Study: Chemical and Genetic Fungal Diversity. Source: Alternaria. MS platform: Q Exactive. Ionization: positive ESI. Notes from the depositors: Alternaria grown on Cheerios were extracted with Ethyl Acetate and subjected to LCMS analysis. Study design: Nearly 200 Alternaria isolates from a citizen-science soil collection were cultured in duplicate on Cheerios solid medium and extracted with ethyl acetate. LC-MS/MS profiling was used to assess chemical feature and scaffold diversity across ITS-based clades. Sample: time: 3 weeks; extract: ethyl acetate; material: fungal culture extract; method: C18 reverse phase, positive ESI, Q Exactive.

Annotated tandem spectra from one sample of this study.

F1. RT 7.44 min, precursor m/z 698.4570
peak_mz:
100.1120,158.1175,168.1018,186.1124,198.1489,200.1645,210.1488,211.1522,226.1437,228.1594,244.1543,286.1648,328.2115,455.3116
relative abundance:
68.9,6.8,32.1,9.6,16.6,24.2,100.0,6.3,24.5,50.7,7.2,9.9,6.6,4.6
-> Level 3: related to the [M+H]+ ion of Enniatin A, CCC(C)C1C(=O)OC(C(C)C)C(=O)N(C)C(C(C)CC)C(=O)OC(C(C)C)C(=O)N(C)C(C(C)CC)C(=O)OC(C(C)C)C(=O)N1C, with +O (+15.9949 Da). Ion C36H64N3O10+, neutral C36H63N3O10. The scaffold is a hypothesis.
Assigned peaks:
- 100.1120 C6H14N+
- 198.1489 C11H20NO2+
- 200.1645 C11H22NO2+
- 210.1488 C12H20NO2+
- 226.1437 C12H20NO3+
- 228.1594 C12H22NO3+
- 244.1543 C12H22NO4+
- 328.2115 C17H30NO5+
- 455.3116 C24H43N2O6+

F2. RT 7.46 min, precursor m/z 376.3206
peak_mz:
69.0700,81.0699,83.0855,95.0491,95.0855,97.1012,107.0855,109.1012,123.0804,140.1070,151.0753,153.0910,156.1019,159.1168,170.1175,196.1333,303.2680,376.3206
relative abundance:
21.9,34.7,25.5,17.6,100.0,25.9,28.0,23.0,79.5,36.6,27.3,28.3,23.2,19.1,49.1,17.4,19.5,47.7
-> The ion is C24H42NO2+. Confidence 0.97.
Assigned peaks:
- 69.0700 C5H9+
- 81.0699 C6H9+
- 83.0855 C6H11+
- 95.0491 C6H7O+
- 95.0855 C7H11+
- 97.1012 C7H13+
- 107.0855 C8H11+
- 109.1012 C8H13+
- 123.0804 C8H11O+
- 140.1070 C8H14NO+
- 151.0753 C9H11O2+
- 153.0910 C9H13O2+
- 156.1019 C8H14NO2+
- 159.1168 C12H15+
- 170.1175 C9H16NO2+
- 196.1333 C11H18NO2+
- 303.2680 C21H35O+ loss of C3H7NO
- 376.3206 C24H42NO2+ (precursor)

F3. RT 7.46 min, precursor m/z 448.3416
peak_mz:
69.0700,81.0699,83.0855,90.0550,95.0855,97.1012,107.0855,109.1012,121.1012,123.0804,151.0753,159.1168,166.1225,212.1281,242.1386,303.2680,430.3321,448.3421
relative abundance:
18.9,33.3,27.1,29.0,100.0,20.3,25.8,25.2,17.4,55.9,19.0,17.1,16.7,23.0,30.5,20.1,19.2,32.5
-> The ion is C27H46NO4+. Confidence 0.99.
Assigned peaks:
- 69.0700 C5H9+
- 81.0699 C6H9+
- 83.0855 C6H11+
- 90.0550 C3H8NO2+
- 95.0855 C7H11+
- 97.1012 C7H13+
- 107.0855 C8H11+
- 109.1012 C8H13+
- 121.1012 C9H13+
- 123.0804 C8H11O+
- 151.0753 C9H11O2+
- 159.1168 C12H15+
- 166.1225 C10H16NO+
- 212.1281 C11H18NO3+
- 242.1386 C12H20NO4+
- 303.2680 C21H35O+
- 430.3321 C27H44NO3+ loss of H2O
- 448.3421 C27H46NO4+ (precursor)

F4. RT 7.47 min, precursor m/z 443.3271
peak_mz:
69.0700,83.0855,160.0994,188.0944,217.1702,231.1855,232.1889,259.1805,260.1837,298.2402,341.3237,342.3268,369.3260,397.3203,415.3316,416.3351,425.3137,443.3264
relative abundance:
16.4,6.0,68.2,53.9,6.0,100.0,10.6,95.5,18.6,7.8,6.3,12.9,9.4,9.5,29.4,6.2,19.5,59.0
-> Ion formula probably C27H43N2O3+. Confidence 0.83.
Assigned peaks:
- 69.0700 C5H9+
- 83.0855 C6H11+
- 160.0994 C10H12N2+•
- 188.0944 C11H12N2O+•
- 217.1702 C14H21N2+
- 231.1855 C15H23N2+
- 259.1805 C16H23N2O+
- 342.3268 C25H42+•
- 369.3260 C25H41N2+ loss of C2H2O3
- 397.3203 C26H41N2O+ loss of CH2O2
- 415.3316 C26H43N2O2+ loss of CO
- 443.3264 C27H43N2O3+ (precursor)

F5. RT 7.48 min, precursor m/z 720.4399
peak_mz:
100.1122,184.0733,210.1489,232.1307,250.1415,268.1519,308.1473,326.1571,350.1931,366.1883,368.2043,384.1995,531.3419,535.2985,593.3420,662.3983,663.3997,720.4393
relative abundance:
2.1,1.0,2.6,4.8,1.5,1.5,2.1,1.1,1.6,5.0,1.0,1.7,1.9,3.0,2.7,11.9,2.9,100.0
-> Likely formula C36H63N3O10 ([M+Na]+, ion C36H63N3NaO10+). Class: Peptidomimetics. Confidence 0.98.
Assigned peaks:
- 100.1122 C6H14N+
- 184.0733 C10H11NNaO+
- 210.1489 C12H20NO2+
- 232.1307 C12H19NNaO2+
- 250.1415 C12H21NNaO3+
- 268.1519 C12H23NNaO4+
- 308.1473 C14H23NNaO5+
- 384.1995 C17H31NNaO7+
- 535.2985 C26H44N2NaO8+
- 720.4393 C36H63N3NaO10+ (precursor)

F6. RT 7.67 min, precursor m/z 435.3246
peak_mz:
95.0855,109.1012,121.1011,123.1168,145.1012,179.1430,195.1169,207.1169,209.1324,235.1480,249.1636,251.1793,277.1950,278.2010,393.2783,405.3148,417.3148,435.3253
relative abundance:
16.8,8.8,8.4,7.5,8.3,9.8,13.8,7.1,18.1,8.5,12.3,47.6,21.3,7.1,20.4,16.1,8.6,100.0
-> The ion is C30H43O2+. Confidence 0.98.
Assigned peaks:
- 95.0855 C7H11+
- 109.1012 C8H13+
- 121.1011 C9H13+
- 123.1168 C9H15+
- 145.1012 C11H13+
- 179.1430 C12H19O+
- 195.1169 C15H15+
- 207.1169 C16H15+
- 209.1324 C16H17+
- 235.1480 C18H19+
- 249.1636 C19H21+
- 251.1793 C19H23+
- 277.1950 C21H25+
- 393.2783 C27H37O2+ loss of C3H6
- 405.3148 C29H41O+ loss of CH2O
- 417.3148 C30H41O+ loss of H2O
- 435.3253 C30H43O2+ (precursor)

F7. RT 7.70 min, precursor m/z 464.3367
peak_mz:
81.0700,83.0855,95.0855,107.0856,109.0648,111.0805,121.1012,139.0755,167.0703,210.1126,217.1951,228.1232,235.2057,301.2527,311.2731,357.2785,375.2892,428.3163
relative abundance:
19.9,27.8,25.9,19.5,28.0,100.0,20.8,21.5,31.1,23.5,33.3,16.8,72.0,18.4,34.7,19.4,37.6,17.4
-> The ion is C27H46NO5+. Confidence 0.99.
Assigned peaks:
- 81.0700 C6H9+
- 83.0855 C6H11+
- 95.0855 C7H11+
- 107.0856 C8H11+
- 109.0648 C7H9O+
- 111.0805 C7H11O+
- 121.1012 C9H13+
- 139.0755 C8H11O2+
- 167.0703 C9H11O3+
- 210.1126 C11H16NO3+
- 217.1951 C16H25+
- 228.1232 C11H18NO4+
- 235.2057 C16H27O+
- 301.2527 C21H33O+
- 311.2731 C23H35+
- 357.2785 C24H37O2+
- 375.2892 C24H39O3+ loss of C3H7NO2
- 428.3163 C27H42NO3+ loss of 2 H2O

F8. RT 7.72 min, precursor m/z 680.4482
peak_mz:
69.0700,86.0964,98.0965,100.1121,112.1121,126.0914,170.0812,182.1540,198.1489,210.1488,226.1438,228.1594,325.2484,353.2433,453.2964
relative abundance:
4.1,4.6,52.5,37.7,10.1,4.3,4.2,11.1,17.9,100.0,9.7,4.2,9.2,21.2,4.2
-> Level 3: related to the [M+H]+ ion of a known compound, CCC(C)C1C(=O)OC(C(C)C)C(=O)N(C)C(C(C)C)C(=O)OC(C(C)C)C(=O)N(C)C(C(C)C)C(=O)OC(CC(C)C)C(=O)N1C, with +C (+12.0000 Da). Formula C36H61N3O9, [M+H]+. The formula is firmer than the structure.
Assigned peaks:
- 69.0700 C5H9+
- 86.0964 C5H12N+
- 98.0965 C6H12N+
- 100.1121 C6H14N+
- 112.1121 C7H14N+
- 126.0914 C7H12NO+
- 182.1540 C11H20NO+
- 198.1489 C11H20NO2+
- 210.1488 C12H20NO2+
- 226.1438 C12H20NO3+
- 228.1594 C12H22NO3+
- 353.2433 C19H33N2O4+
- 453.2964 C24H41N2O6+

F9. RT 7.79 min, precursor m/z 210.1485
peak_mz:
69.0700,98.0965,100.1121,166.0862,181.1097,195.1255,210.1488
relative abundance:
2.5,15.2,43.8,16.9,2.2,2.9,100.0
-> Ion formula probably C12H20NO2+. Possibly formed in the source. Confidence 0.81.
Assigned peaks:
- 69.0700 C5H9+
- 98.0965 C6H12N+
- 100.1121 C6H14N+
- 166.0862 C9H12NO2+ loss of C3H8
- 210.1488 C12H20NO2+ (precursor)

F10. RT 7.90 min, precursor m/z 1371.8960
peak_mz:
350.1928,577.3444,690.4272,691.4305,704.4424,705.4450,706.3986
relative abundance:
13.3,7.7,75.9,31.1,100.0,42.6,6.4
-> Not annotated.

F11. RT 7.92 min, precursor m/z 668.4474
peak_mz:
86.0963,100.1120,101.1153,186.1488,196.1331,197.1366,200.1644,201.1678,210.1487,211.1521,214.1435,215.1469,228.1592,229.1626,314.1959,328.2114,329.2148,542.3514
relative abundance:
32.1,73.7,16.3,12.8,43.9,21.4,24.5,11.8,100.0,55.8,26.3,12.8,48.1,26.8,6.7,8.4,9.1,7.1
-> The ion is C35H62N3O9+. Class: Peptidomimetics. Confidence 1.00.
Assigned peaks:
- 86.0963 C5H12N+
- 100.1120 C6H14N+
- 186.1488 C10H20NO2+
- 196.1331 C11H18NO2+
- 200.1644 C11H22NO2+
- 210.1487 C12H20NO2+
- 214.1435 C11H20NO3+
- 228.1592 C12H22NO3+
- 314.1959 C16H28NO5+
- 328.2114 C17H30NO5+

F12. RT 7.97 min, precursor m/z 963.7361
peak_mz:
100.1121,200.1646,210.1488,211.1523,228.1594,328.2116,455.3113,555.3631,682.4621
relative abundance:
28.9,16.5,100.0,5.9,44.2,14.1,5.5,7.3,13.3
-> Unknown.

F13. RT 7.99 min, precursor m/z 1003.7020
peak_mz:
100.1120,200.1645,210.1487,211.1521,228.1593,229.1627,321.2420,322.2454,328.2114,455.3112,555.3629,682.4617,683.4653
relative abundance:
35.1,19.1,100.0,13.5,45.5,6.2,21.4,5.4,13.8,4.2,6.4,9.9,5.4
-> No annotation.

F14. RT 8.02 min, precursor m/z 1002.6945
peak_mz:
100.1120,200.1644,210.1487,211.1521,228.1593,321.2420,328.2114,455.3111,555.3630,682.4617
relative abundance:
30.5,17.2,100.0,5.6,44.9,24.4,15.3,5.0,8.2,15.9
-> No confident match or formula.

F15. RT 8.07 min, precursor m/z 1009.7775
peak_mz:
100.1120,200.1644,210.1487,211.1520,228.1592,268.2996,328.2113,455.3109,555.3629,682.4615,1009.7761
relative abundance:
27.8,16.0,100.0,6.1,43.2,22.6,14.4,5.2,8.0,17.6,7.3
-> Not annotated.

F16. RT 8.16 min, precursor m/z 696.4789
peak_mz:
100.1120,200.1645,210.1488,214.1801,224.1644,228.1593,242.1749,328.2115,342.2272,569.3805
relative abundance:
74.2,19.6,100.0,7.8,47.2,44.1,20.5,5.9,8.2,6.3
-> Level 3: related to the [M+H]+ ion of Enniatin A1, CCC(C)C1C(=O)OC(C(C)C)C(=O)N(C)C(C(C)CC)C(=O)OC(C(C)C)C(=O)N(C)C(C(C)C)C(=O)OC(C(C)C)C(=O)N1C, with +C2H4 (+28.0313 Da). Likely C37H65N3O9, observed as [M+H]+. The scaffold is a hypothesis.
Assigned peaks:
- 100.1120 C6H14N+
- 200.1645 C11H22NO2+
- 210.1488 C12H20NO2+
- 214.1801 C12H24NO2+
- 224.1644 C13H22NO2+
- 228.1593 C12H22NO3+
- 242.1749 C13H24NO3+
- 328.2115 C17H30NO5+
- 342.2272 C18H32NO5+

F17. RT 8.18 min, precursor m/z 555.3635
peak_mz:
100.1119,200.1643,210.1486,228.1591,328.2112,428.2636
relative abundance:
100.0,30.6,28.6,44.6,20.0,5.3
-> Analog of Enniatin A1 (CCC(C)C1C(=O)OC(C(C)C)C(=O)N(C)C(C(C)CC)C(=O)OC(C(C)C)C(=O)N(C)C(C(C)C)C(=O)OC(C(C)C)C(=O)N1C); mass difference -113.0841, -C6H11NO. Ion C29H51N2O8+, neutral C29H50N2O8. Reads as a leucine or isoleucine residue removed. The scaffold is a hypothesis.
Assigned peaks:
- 100.1119 C6H14N+
- 200.1643 C11H22NO2+
- 210.1486 C12H20NO2+
- 228.1591 C12H22NO3+
- 328.2112 C17H30NO5+

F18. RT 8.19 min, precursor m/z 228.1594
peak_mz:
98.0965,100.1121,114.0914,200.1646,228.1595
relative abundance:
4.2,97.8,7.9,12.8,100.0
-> The ion is C12H22NO3+. Class: Peptidomimetics. Possibly formed in the source. Confidence 0.99.
Assigned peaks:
- 98.0965 C6H12N+
- 100.1121 C6H14N+
- 114.0914 C6H12NO+
- 200.1646 C11H22NO2+ loss of CO
- 228.1595 C12H22NO3+ (precursor)

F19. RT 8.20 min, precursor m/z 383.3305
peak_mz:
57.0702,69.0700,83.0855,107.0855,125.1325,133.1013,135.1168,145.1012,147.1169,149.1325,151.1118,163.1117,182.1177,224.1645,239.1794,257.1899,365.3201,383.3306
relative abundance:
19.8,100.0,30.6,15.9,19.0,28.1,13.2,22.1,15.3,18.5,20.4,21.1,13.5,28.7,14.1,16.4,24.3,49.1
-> The ion is C27H43O+. Confidence 1.00.
Assigned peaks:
- 57.0702 C4H9+
- 69.0700 C5H9+
- 83.0855 C6H11+
- 107.0855 C8H11+
- 125.1325 C9H17+
- 133.1013 C10H13+
- 135.1168 C10H15+
- 145.1012 C11H13+
- 147.1169 C11H15+
- 149.1325 C11H17+
- 151.1118 C10H15O+
- 163.1117 C11H15O+
- 239.1794 C18H23+
- 257.1899 C18H25O+
- 365.3201 C27H41+ loss of H2O
- 383.3306 C27H43O+ (precursor)

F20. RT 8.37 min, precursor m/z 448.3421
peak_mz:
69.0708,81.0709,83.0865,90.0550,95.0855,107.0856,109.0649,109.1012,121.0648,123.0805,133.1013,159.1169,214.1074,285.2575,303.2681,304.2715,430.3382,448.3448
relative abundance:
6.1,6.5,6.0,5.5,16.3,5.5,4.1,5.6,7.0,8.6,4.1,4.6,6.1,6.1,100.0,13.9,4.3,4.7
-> The ion is C27H46NO4+. Confidence 0.99.
Assigned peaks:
- 69.0708 C5H9+
- 81.0709 C6H9+
- 83.0865 C6H11+
- 90.0550 C3H8NO2+
- 95.0855 C7H11+
- 107.0856 C8H11+
- 109.0649 C7H9O+
- 109.1012 C8H13+
- 121.0648 C8H9O+
- 123.0805 C8H11O+
- 133.1013 C10H13+
- 159.1169 C12H15+
- 214.1074 C10H16NO4+
- 285.2575 C21H33+
- 303.2681 C21H35O+
- 448.3448 C27H46NO4+ (precursor)
